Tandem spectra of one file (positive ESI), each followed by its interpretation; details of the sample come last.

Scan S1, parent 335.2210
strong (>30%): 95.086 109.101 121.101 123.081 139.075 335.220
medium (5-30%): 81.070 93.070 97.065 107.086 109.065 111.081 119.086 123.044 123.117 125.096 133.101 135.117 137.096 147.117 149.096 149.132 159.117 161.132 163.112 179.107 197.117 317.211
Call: No annotation. Retention 602 s.

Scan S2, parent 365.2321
strong (>30%): 81.070 [C6H9+] 95.086 [C7H11+] 107.086 [C8H11+] 109.065 [C7H9O+] 109.101 [C8H13+] 119.086 [C9H11+] 121.101 123.081 123.117 [C9H15+] 133.101 137.096 365.230 [C21H33O5+ precursor]
medium (5-30%): 83.086 [C6H11+] 93.070 [C7H9+] 97.065 [C6H9O+] 111.081 [C7H11O+] 113.060 [C6H9O2+] 125.096 [C8H13O+] 135.117 139.075 [C8H11O2+] 147.117 149.096 149.132 [C11H17+] 151.112 [C10H15O+] 159.117 [C12H15+] 161.132 [C12H17+] 163.112 [C11H15O+] 347.259
Call: Composition C21H33O5+; not identified further. Another ion of the same compound would help confirm this. Estimated probability 0.98. Retention 601 s.

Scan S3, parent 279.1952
strong (>30%): 81.070 [C6H9+ loss of C11H18O3] 95.086 [C7H11+ loss of C10H16O3] 107.086 [C8H11+ loss of C9H16O3] 109.101 [C8H13+ loss of C9H14O3] 119.086 [C9H11+ loss of C8H16O3] 121.101 123.081 123.117 [C9H15+ loss of C8H12O3] 133.101 135.117 137.096 163.112 261.185 [C17H25O2+ loss of H2O] 279.196 [C17H27O3+ precursor]
medium (5-30%): 83.086 [C6H11+ loss of C11H16O3] 93.070 [C7H9+ loss of C10H18O3] 109.065 [C7H9O+ loss of C10H18O2] 111.044 111.081 [C7H11O+ loss of C10H16O2] 125.096 [C8H13O+ loss of C9H14O2] 139.075 [C8H11O2+ loss of C9H16O] 145.101 [C11H13+ loss of C6H14O3] 149.096 149.132 [C11H17+ loss of C6H10O3] 159.117 [C12H15+ loss of C5H12O3] 161.132 [C12H17+ loss of C5H10O3] 203.143 219.174
Call: Level 3: related to the [M+H]+ ion of b-Caryophyllene oxide, C=C1CCC2OC2(C)CCC2C1CC2(C)C, with +C2H2O2 (+58.0055 Da). Ion C17H27O3+, neutral C17H26O3. Treat the relationship as a lead only. Retention 591 s.

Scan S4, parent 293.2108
strong (>30%): 81.070 [C6H9+] 95.086 [C7H11+ loss of C11H18O3] 107.086 [C8H11+ loss of C10H18O3] 109.101 [C8H13+ loss of C10H16O3] 119.086 [C9H11+ loss of C9H18O3] 121.101 123.081 123.117 [C9H15+ loss of C9H14O3] 149.132 [C11H17+ loss of C7H12O3] 293.210 [C18H29O3+ precursor]
medium (5-30%): 83.086 [C6H11+] 85.065 [C5H9O+] 93.070 [C7H9+] 97.065 [C6H9O+ loss of C12H20O2] 109.065 [C7H9O+ loss of C11H20O2] 111.044 111.081 [C7H11O+ loss of C11H18O2] 125.096 [C8H13O+ loss of C10H16O2] 133.101 135.117 137.096 137.132 [C10H17+ loss of C8H12O3] 139.075 147.117 151.148 159.117 [C12H15+ loss of C6H14O3] 161.132 [C12H17+ loss of C6H12O3] 275.200 [C18H27O2+ loss of H2O]
Call: Level 3: related to the [M+H-H2O]+ ion of 5-hydroxyculmorin, CC1(C)C(O)CCC2(C)C3C(O)CC2(C)C(O)C31, with +C3H4O (+56.0262 Da). That gives C18H29O3+. The formula is firmer than the structure. Retention 596 s.

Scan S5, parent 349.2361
strong (>30%): 349.235 [C21H33O4+ precursor]
medium (5-30%): 81.070 [C6H9+] 95.086 [C7H11+] 107.086 [C8H11+] 109.101 [C8H13+] 119.086 [C9H11+] 121.101 123.081 123.117 [C9H15+] 133.101 137.096 331.263
weak (<5%): 93.070 [C7H9+] 97.065 [C6H9O+] 109.065 [C7H9O+] 111.081 [C7H11O+] 135.081 135.117 139.075 147.117 149.096 159.117 [C12H15+ loss of C9H18O4] 161.132 [C12H17+ loss of C9H16O4] 163.112 [C11H15O+ loss of C10H18O3] 173.133 [C13H17+ loss of C8H16O4] 175.112 [C12H15O+ loss of C9H18O3] 179.107 [C11H15O2+ loss of C10H18O2] 331.226
Call: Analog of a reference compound (CC1=C(CCC(C)CC(=O)O)C2(C)CCCC(C)(C)C2C(=O)C1); mass difference +27.9949, +CO. Formula C21H32O4, [M+H]+. The link is tentative. Retention 604 s.

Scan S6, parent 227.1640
strong (>30%): 83.086 [C6H11+ loss of C7H12O3] 95.086 [C7H11+ loss of C6H12O3] 107.086 [C8H11+ loss of C5H12O3] 109.101 [C8H13+ loss of C5H10O3] 121.101 123.117 [C9H15+ loss of C4H8O3] 135.117 149.132 [C11H17+ loss of C2H6O3] 151.148 [C11H19+ loss of C2H4O3] 191.179 209.153 [C13H21O2+ loss of H2O]
medium (5-30%): 81.070 [C6H9+ loss of C7H14O3] 85.065 [C5H9O+ loss of C8H14O2] 93.070 [C7H9+ loss of C6H14O3] 97.101 [C7H13+ loss of C6H10O3] 99.081 [C6H11O+ loss of C7H12O2] 111.081 [C7H11O+ loss of C6H12O2] 111.117 [C8H15+ loss of C5H8O3] 123.081 125.096 [C8H13O+ loss of C5H10O2] 127.112 [C8H15O+ loss of C5H8O2] 139.075 [C8H11O2+ loss of C5H12O] 139.112 [C9H15O+ loss of C4H8O2] 153.091 [C9H13O2+ loss of C4H10O] 153.127 [C10H17O+ loss of C3H6O2] 167.143 [C11H19O+ loss of C2H4O2] 191.143 [C13H19O+ loss of 2 H2O] 227.164 [C13H23O3+ precursor]
Call: Composition C13H23O3+; not identified further. Estimated probability 1.00. Retention 580 s.

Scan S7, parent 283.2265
strong (>30%): 95.086 [C7H11+ loss of C10H20O3] 109.101 [C8H13+ loss of C9H18O3] 135.117 265.216 [C17H29O2+ loss of H2O]
medium (5-30%): 81.070 [C6H9+] 83.086 [C6H11+] 85.065 [C5H9O+ loss of C12H22O2] 93.070 [C7H9+ loss of C10H22O3] 97.065 [C6H9O+ loss of C11H22O2] 97.102 [C7H13+ loss of C10H18O3] 107.086 [C8H11+ loss of C9H20O3] 119.086 [C9H11+ loss of C8H20O3] 121.101 123.081 123.117 [C9H15+ loss of C8H16O3] 125.096 [C8H13O+ loss of C9H18O2] 133.101 137.096 137.132 [C10H17+ loss of C7H14O3] 141.091 [C8H13O2+ loss of C9H18O] 149.132 [C11H17+ loss of C6H14O3] 151.148 [C11H19+ loss of C6H12O3] 159.117 175.148 189.164 [C14H21+ loss of C3H10O3] 219.210 [C16H27+ loss of CH2O2 + H2O] 229.195 247.205 [C17H27O+ loss of 2 H2O]
Call: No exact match. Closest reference: FA 18:2 ([M+H]+ 281.2475), shifted by +1.9793 (+O -CH2). Likely C17H30O3, observed as [M+H]+. Treat the relationship as a lead only. Retention 594 s.

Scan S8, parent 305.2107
strong (>30%): 137.060 305.209 [C19H29O3+ precursor]
medium (5-30%): 81.070 [C6H9+] 83.086 [C6H11+] 93.070 [C7H9+] 95.086 [C7H11+] 107.086 [C8H11+ loss of C11H18O3] 109.065 [C7H9O+ loss of C12H20O2] 109.102 [C8H13+ loss of C11H16O3] 111.081 [C7H11O+ loss of C12H18O2] 119.086 [C9H11+ loss of C10H18O3] 121.101 123.081 123.117 [C9H15+ loss of C10H14O3] 133.101 135.081 135.117 137.096 145.101 [C11H13+ loss of C8H16O3] 147.117 149.096 149.132 [C11H17+ loss of C8H12O3] 159.117 [C12H15+ loss of C7H14O3] 171.117 [C13H15+ loss of C6H14O3] 173.132 [C13H17+ loss of C6H12O3] 177.127 [C12H17O+ loss of C7H12O2] 245.154 287.201
Call: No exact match. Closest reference: 4-Androsten-11beta-ol-3,17-dione, CC12CC(O)C3C(CCC4=CC(=O)CCC43C)C1CCC2=O ([M+H]+ 303.1955), shifted by +2.0157 (+H2). So [M+H]+ of C19H28O3. The link is tentative. Retention 585 s.

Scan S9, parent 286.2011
strong (>30%): 195.138 [C12H19O2+ loss of C3H9NO2] 269.175 [C15H25O4+ loss of NH3]
medium (5-30%): 95.086 [C7H11+ loss of C8H17NO4] 109.101 [C8H13+ loss of C7H15NO4] 135.080 137.096 139.075 [C8H11O2+ loss of C7H17NO2] 149.132 [C11H17+ loss of C4H11NO4] 151.148 [C11H19+ loss of C4H9NO4] 167.143 [C11H19O+ loss of C4H9NO3] 175.148 [C13H19+ loss of C2H9NO4] 191.143 [C13H19O+ loss of C2H9NO3] 193.159 [C13H21O+ loss of C2H7NO3] 237.148 [C14H21O3+ loss of CH7NO] 251.200
weak (<5%): 81.070 107.086 119.086 121.101 123.117 125.096 135.117 161.132 [C12H17+ loss of C3H11NO4] 195.101 205.195 215.180 233.190 269.208
Call: Composition C15H28NO4+; not identified further. Estimated probability 1.00. Retention 583 s.

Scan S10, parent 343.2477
strong (>30%): 83.086 [C6H11+] 95.086 [C7H11+] 97.102 [C7H13+] 107.086 [C8H11+] 109.101 [C8H13+] 111.044 [C6H7O2+] 121.101 123.117 [C9H15+] 125.096 [C8H13O+] 143.107 [C8H15O2+] 149.132 [C11H17+ loss of C8H18O5] 279.232 [C18H31O2+ loss of CH2O2 + H2O]
medium (5-30%): 81.070 [C6H9+] 97.065 [C6H9O+] 111.117 [C8H15+] 113.060 [C6H9O2+] 123.081 127.075 [C7H11O2+] 135.117 137.096 137.132 [C10H17+] 153.091 [C9H13O2+ loss of C10H22O3] 163.148 [C12H19+ loss of C7H16O5] 171.102 [C9H15O3+ loss of C10H20O2] 233.226 [C17H29+ loss of C2H6O5] 251.237 [C17H31O+ loss of C2H4O4] 261.221 [C18H29O+ loss of CH6O4] 289.216 [C19H29O2+ loss of 3 H2O]
Call: Ion C19H35O5+, likely [M+H]+ of C19H34O5; structure open. Estimated probability 0.87. Retention 573 s.
Chance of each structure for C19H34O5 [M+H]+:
- 2,2,14,14-tetramethyl-8-oxopentadecanedioic acid, CC(C)(CCCCCC(=O)CCCCCC(C)(C)C(=O)O)C(=O)O, p=0.14
- something else, p=0.86

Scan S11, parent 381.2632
strong (>30%): 95.086 [C7H11+] 107.086 [C8H11+] 109.065 [C7H9O+] 109.102 [C8H13+] 121.101 123.081 123.117 [C9H15+] 133.101 135.117 137.096
medium (5-30%): 81.070 [C6H9+] 83.086 [C6H11+] 93.070 [C7H9+] 97.065 [C6H9O+] 111.044 111.081 [C7H11O+] 113.060 119.086 [C9H11+] 125.096 139.075 147.117 149.096 149.132 [C11H17+] 151.112 159.117 [C12H15+] 169.086 345.242 363.252
Call: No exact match. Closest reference: Muronic acid, C=C1C(=O)OC(CCCCCCCCCCCCCC(C)=O)C1C(=O)O ([M+H]+ 367.2479), shifted by +14.0157 (+CH2). So [M+H]+ of C22H36O5. Treat the relationship as a lead only. Retention 598 s.

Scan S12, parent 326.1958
strong (>30%): 111.081 [C7H11O+] 207.102 [C12H15O3+ loss of C5H13NO2]
medium (5-30%): 93.070 [C7H9+] 95.086 [C7H11+] 97.065 [C6H9O+] 107.086 [C8H11+] 109.065 [C7H9O+] 109.102 [C8H13+] 119.086 [C9H11+] 121.101 123.081 123.117 [C9H15+] 125.096 [C8H13O+] 133.101 137.096 151.112 [C10H15O+ loss of C7H13NO4] 161.096 [C11H13O+ loss of C6H15NO4] 165.091 [C10H13O2+ loss of C7H15NO3] 179.107 [C11H15O2+ loss of C6H13NO3] 223.133 [C13H19O3+ loss of C4H9NO2] 225.112 [C12H17O4+ loss of C5H11NO] 309.170 [C17H25O5+ loss of NH3] 326.196 [C17H28NO5+ precursor]
weak (<5%): 81.070 [C6H9+] 83.086 101.024 [C4H5O3+] 291.195 308.230
Call: Best ion formula, uncertain: C17H28NO5+. Estimated probability 0.88. Retention 581 s.

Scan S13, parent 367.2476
strong (>30%): 95.086 [C7H11+] 107.086 [C8H11+] 109.065 [C7H9O+] 109.101 [C8H13+] 121.101 123.081 137.096 331.227 [C21H31O3+ loss of 2 H2O] 349.237 [C21H33O4+ loss of H2O]
medium (5-30%): 81.070 [C6H9+] 93.070 [C7H9+] 97.065 [C6H9O+] 111.081 113.060 119.086 [C9H11+] 123.117 [C9H15+] 125.096 133.101 135.080 135.117 139.075 [C8H11O2+] 147.117 149.132 [C11H17+] 151.112 [C10H15O+] 159.117 [C12H15+] 303.232 [C20H31O2+ loss of CH2O2 + H2O] 321.242 [C20H33O3+ loss of CH2O2] 367.246 [C21H35O5+ precursor]
Call: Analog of 6-Oxocativic acid (CC1=CC(=O)C2C(C)(C)CCCC2(C)C1CCC(C)CC(=O)O); mass difference +46.0055, +CH2O2. So [M+H]+ of C21H34O5. The formula is firmer than the structure. Retention 579 s.

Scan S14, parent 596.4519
strong (>30%): 578.442 [C34H60NO6+ loss of H2O] 596.453 [C34H62NO7+ precursor]
medium (5-30%): 81.070 [C6H9+] 93.070 [C7H9+] 95.086 [C7H11+] 96.081 [C6H10N+] 97.065 [C6H9O+] 107.086 [C8H11+] 109.065 [C7H9O+] 109.102 [C8H13+] 111.081 [C7H11O+] 119.086 [C9H11+] 121.101 123.081 133.101 147.117 156.102 [C8H14NO2+] 294.206 [C17H28NO3+] 312.217 [C17H30NO4+] 542.421 [C34H56NO4+ loss of 3 H2O] 560.431 [C34H58NO5+ loss of 2 H2O]
weak (<5%): 105.070 [C8H9+] 123.117 [C9H15+] 137.096 139.075 [C8H11O2+] 159.116 [C12H15+] 500.410 [C32H54NO3+ loss of C2H8O4] 518.420 [C32H56NO4+ loss of C2H6O3]
Call: Composition C34H62NO7+; not identified further. Estimated probability 0.99. Retention 590 s.

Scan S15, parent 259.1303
strong (>30%): 107.086 [C8H11+ loss of C6H9NaO3] 111.081 [C7H11O+ loss of C7H9NaO2] 259.131 [C14H20NaO3+ precursor]
medium (5-30%): 93.070 [C7H9+ loss of C7H11NaO3] 95.086 [C7H11+ loss of C7H9NaO3] 105.070 [C8H9+ loss of C6H11NaO3] 109.065 [C7H9O+ loss of C7H11NaO2] 109.101 [C8H13+ loss of C6H7NaO3] 119.086 [C9H11+ loss of C5H9NaO3] 121.101 123.081 125.096 [C8H13O+ loss of C6H7NaO2] 133.101 145.101 [C11H13+ loss of C3H7NaO3] 147.117 149.096 157.101 [C12H13+ loss of C2H7NaO3] 159.117 [C12H15+ loss of C2H5NaO3] 163.112 [C11H15O+ loss of C3H5NaO2] 171.117 [C13H15+ loss of CH5NaO3] 173.133 [C13H17+ loss of CH3NaO3] 185.133 [C14H17+ loss of H3NaO3] 199.112 [C14H15O+ loss of H5NaO2] 199.148 201.127 [C14H17O+ loss of H3NaO2] 205.122 [C13H17O2+ loss of CH3NaO] 217.159 241.159
Call: Composition C14H20NaO3+; not identified further. Another ion of the same compound would help confirm this. Estimated probability 0.93. Retention 566 s.

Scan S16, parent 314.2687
strong (>30%): 109.101 [C8H13+] 149.132 [C11H17+ loss of C7H19NO3] 279.231 [C18H31O2+ loss of H2O + NH3] 297.242 [C18H33O3+ loss of NH3]
medium (5-30%): 81.070 [C6H9+] 83.086 [C6H11+] 95.086 [C7H11+] 97.102 [C7H13+] 107.086 [C8H11+] 111.081 [C7H11O+] 111.117 [C8H15+] 119.086 [C9H11+ loss of C9H25NO3] 121.101 123.117 [C9H15+ loss of C9H21NO3] 135.117 137.096 137.132 [C10H17+ loss of C8H19NO3] 139.112 [C9H15O+ loss of C9H21NO2] 151.112 [C10H15O+ loss of C8H21NO2] 151.148 [C11H19+ loss of C7H17NO3] 155.107 [C9H15O2+ loss of C9H21NO] 163.148 [C12H19+ loss of C6H17NO3] 165.164 [C12H21+ loss of C6H15NO3] 173.132 203.179 [C15H23+ loss of C3H13NO3] 233.226 [C17H29+ loss of CH7NO3] 243.211 [C18H27+ loss of H9NO3] 261.221 [C18H29O+ loss of 2 H2O + NH3]
Call: Ion C18H36NO3+, likely [M+NH4]+ of C18H32O3; structure open. Estimated probability 0.99. Retention 611 s.

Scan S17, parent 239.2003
strong (>30%): 81.070 [C6H9+ loss of C9H18O2] 83.086 [C6H11+ loss of C9H16O2] 85.065 [C5H9O+ loss of C10H18O] 95.086 [C7H11+ loss of C8H16O2] 97.102 [C7H13+ loss of C8H14O2] 107.086 [C8H11+ loss of C7H16O2] 109.101 [C8H13+ loss of C7H14O2] 119.086 [C9H11+ loss of C6H16O2] 121.101 123.081 123.117 [C9H15+ loss of C6H12O2] 147.117 163.148 [C12H19+ loss of C3H8O2] 179.143 [C12H19O+ loss of C3H8O] 203.179 [C15H23+ loss of 2 H2O]
medium (5-30%): 93.070 [C7H9+ loss of C8H18O2] 99.081 [C6H11O+ loss of C9H16O] 105.070 [C8H9+ loss of C7H18O2] 109.065 [C7H9O+ loss of C8H18O] 111.081 [C7H11O+ loss of C8H16O] 125.096 [C8H13O+ loss of C7H14O] 133.101 135.117 137.096 161.132 [C12H17+ loss of C3H10O2] 201.127 211.169 239.200 [C15H27O2+ precursor]
Call: Level 3: related to the [M+H]+ ion of b-Caryophyllene oxide, C=C1CCC2OC2(C)CCC2C1CC2(C)C, with +H2O (+18.0106 Da). Ion formula C15H27O2+. Likely change: water added: a hydrated form, or a less dehydrated ion of the same compound. The link is tentative. Retention 599 s.

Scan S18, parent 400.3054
strong (>30%): 95.086 [C7H11+] 107.086 [C8H11+] 109.102 [C8H13+] 121.101 123.081 123.117 [C9H15+] 135.117 137.096 319.263 [C21H35O2+ loss of CH7NO3] 329.247 [C22H33O2+ loss of H9NO3] 347.258 [C22H35O3+ loss of 2 H2O + NH3] 365.269 [C22H37O4+ loss of H2O + NH3] 383.280 [C22H39O5+ loss of NH3]
medium (5-30%): 81.070 [C6H9+] 83.086 [C6H11+] 97.065 [C6H9O+] 109.065 [C7H9O+] 111.081 [C7H11O+] 113.060 [C6H9O2+] 119.086 [C9H11+] 125.096 [C8H13O+] 133.101 137.132 [C10H17+] 139.075 [C8H11O2+] 149.132 [C11H17+] 151.148 [C11H19+] 155.107 [C9H15O2+] 337.273
Call: Composition C22H42NO5+; not identified further. Estimated probability 1.00. Retention 605 s.

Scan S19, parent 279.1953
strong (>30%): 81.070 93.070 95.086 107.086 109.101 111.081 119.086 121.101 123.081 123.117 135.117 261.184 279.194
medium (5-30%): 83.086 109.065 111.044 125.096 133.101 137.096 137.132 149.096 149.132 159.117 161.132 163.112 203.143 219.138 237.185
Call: Not annotated. Retention 583 s.

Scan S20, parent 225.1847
strong (>30%): 109.101 [C8H13+ loss of C6H12O2] 149.132 [C11H17+ loss of C3H8O2]
medium (5-30%): 81.070 [C6H9+ loss of C8H16O2] 83.086 [C6H11+ loss of C8H14O2] 85.065 [C5H9O+ loss of C9H16O] 93.070 [C7H9+ loss of C7H16O2] 95.086 [C7H11+ loss of C7H14O2] 107.086 [C8H11+ loss of C6H14O2] 119.086 [C9H11+ loss of C5H14O2] 121.101 123.117 [C9H15+ loss of C5H10O2] 133.101 147.117 151.112 [C10H15O+ loss of C4H10O] 189.164 [C14H21+ loss of 2 H2O]
weak (<5%): 91.055 105.070 [C8H9+ loss of C6H16O2] 109.065 111.081 123.081 125.096 137.096 161.132 165.055 165.127 167.143 207.138 207.174
Call: Ion C14H25O2+, likely [M+H]+ of C14H24O2; structure open. Estimated probability 0.74. Retention 567 s.

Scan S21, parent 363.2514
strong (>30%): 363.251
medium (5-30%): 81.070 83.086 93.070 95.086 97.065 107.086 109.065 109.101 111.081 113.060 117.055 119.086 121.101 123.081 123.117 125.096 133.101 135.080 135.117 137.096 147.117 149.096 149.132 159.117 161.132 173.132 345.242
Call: Unassigned. Retention 615 s.

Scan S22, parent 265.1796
strong (>30%): 81.070 [C6H9+ loss of C10H16O3] 95.086 [C7H11+ loss of C9H14O3] 107.086 [C8H11+ loss of C8H14O3] 109.065 [C7H9O+ loss of C9H16O2] 109.101 [C8H13+ loss of C8H12O3] 119.086 [C9H11+ loss of C7H14O3] 121.101 123.081 123.117 [C9H15+ loss of C7H10O3] 133.101 145.101 [C11H13+ loss of C5H12O3] 149.132 [C11H17+ loss of C5H8O3] 159.117 [C12H15+ loss of C4H10O3] 187.148 [C14H19+ loss of C2H6O3] 189.164 [C14H21+ loss of C2H4O3] 223.169 [C14H23O2+ loss of C2H2O] 233.153 265.179 [C16H25O3+ precursor]
medium (5-30%): 83.086 [C6H11+ loss of C10H14O3] 93.070 [C7H9+ loss of C9H16O3] 97.065 [C6H9O+ loss of C10H16O2] 125.096 [C8H13O+ loss of C8H12O2] 135.117 137.096 147.117 149.023 169.086 [C9H13O3+ loss of C7H12] 205.159
Call: Level 3: related to the [M+H-H2O]+ ion of Sclareolide, CC1(C)CCCC2(C)C1CCC1(C)OC(=O)CC12, with +O2 (+31.9898 Da). Ion formula C16H25O3+. Treat the relationship as a lead only. Retention 589 s.

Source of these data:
Source given for the study: environmental samples
Acquired on: Q Exactive
Material: seawater dissolved organic matter
Extract: PPL solid-phase extraction
Project: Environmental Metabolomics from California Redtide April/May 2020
Keywords: DOM, Environmental Metabolomics, Red Tide, Bloom
MassIVE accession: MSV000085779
